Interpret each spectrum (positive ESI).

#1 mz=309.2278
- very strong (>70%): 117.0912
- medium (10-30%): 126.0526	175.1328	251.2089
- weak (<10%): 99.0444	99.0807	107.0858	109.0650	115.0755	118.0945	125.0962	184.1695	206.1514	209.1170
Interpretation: Likely formula C15H32O6 ([M+H]+, ion C15H33O6+). Retention time: 174 s.
Ranked candidates for C15H32O6 [M+H]+: OCCCOCCCOCCCOCCCOCCCO: 9%; PPG (5), CC(O)COC(C)COC(C)COC(C)COC(C)CO: 5%; none of these: 86%

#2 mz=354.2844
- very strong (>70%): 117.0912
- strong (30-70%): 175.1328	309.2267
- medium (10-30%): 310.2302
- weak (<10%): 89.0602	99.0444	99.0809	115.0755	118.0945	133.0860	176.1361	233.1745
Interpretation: Likely formula C17H36O6 ([M+NH4]+, ion C17H40NO6+). Retention time: 174 s.
Ranked candidates for C17H36O6 [M+NH4]+: CCOCC(C)OCC(C)OCC(C)OCC(C)OCC(C)O: 17%; CCOC(C)COC(C)COC(C)COC(C)COC(C)CO: 5%; none of these: 78%

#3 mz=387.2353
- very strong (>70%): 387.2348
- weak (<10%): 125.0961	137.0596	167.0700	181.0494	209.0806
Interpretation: Likely formula C18H36O7 ([M+Na]+, ion C18H36NaO7+). This ion alone may not settle the call. Retention time: 202 s.

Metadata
Source given for the study: drinking fountain
Mass spectrometer: Q Exactive
Preparation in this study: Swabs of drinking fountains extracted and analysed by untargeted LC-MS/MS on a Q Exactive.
Sample metadata: material: drinking fountain swab; setting: public drinking fountain
Dataset: Wide MS Course Human Habitat Group 5
Repository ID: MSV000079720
